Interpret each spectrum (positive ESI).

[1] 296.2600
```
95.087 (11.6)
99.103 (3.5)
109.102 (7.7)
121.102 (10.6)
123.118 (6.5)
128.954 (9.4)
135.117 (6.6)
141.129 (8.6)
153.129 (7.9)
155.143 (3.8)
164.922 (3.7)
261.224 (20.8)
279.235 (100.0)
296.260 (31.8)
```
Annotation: Ion formula C18H34NO2+; adduct and structure open. Estimated probability 0.93. Retention time: 3.9 min.
Peaks:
- 95.087 C7H11+
- 109.102 C8H13+
- 121.102 C9H13+
- 123.118 C9H15+
- 135.117 C10H15+
- 141.129 C9H17O+
- 153.129 C10H17O+
- 261.224 C18H29O+
- 279.235 C18H31O2+
- 296.260 C18H34NO2+ precursor

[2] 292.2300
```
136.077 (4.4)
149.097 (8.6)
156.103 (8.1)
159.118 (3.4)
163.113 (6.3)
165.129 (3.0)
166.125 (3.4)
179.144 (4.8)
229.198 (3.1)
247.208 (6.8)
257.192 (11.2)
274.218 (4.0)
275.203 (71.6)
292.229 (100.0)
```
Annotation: Ion formula C18H30NO2+; adduct and structure open. Estimated probability 0.97. Retention time: 2.9 min.
Peaks:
- 136.077 C8H10NO+
- 149.097 C10H13O+
- 156.103 C8H14NO2+
- 159.118 C12H15+
- 163.113 C11H15O+
- 165.129 C11H17O+
- 166.125 C10H16NO+
- 179.144 C12H19O+
- 229.198 C17H25+
- 247.208 C17H27O+
- 257.192 C18H25O+
- 274.218 C18H28NO+
- 275.203 C18H27O2+
- 292.229 C18H30NO2+ precursor

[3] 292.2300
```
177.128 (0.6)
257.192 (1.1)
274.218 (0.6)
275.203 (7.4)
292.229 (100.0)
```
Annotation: Ion formula C18H30NO2+; adduct and structure open. Estimated probability 1.00. Retention time: 1.9 min.
Peaks:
- 177.128 C12H17O+
- 257.192 C18H25O+
- 274.218 C18H28NO+
- 275.203 C18H27O2+
- 292.229 C18H30NO2+ precursor

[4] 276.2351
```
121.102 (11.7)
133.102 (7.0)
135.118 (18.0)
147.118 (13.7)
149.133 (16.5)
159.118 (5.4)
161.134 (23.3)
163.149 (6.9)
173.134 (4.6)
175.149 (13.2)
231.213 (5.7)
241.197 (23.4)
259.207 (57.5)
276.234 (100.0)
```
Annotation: Ion formula C18H30NO+; adduct and structure open. Estimated probability 0.98. Retention time: 2.7 min.
Peaks:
- 121.102 C9H13+
- 133.102 C10H13+
- 135.118 C10H15+
- 147.118 C11H15+
- 149.133 C11H17+
- 159.118 C12H15+
- 161.134 C12H17+
- 163.149 C12H19+
- 173.134 C13H17+
- 175.149 C13H19+
- 231.213 C17H27+
- 241.197 C18H25+
- 259.207 C18H27O+
- 276.234 C18H30NO+ precursor

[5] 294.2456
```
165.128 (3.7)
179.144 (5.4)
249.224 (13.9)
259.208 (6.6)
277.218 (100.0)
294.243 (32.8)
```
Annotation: Ion formula C18H32NO2+; adduct and structure open. Estimated probability 1.00. Retention time: 3.8 min.
Peaks:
- 179.144 C12H19O+
- 249.224 C17H29O+
- 259.208 C18H27O+
- 277.218 C18H29O2+
- 294.243 C18H32NO2+ precursor

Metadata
Source: Mus musculus
Instrument: LTQ Orbitrap Velos
Preparation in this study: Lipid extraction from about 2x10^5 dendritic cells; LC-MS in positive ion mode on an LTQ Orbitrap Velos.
Time: 8 h
Method: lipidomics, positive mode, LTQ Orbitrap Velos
Material: dendritic cells
Treatment: West Nile virus wild type (WNV-NY)
Data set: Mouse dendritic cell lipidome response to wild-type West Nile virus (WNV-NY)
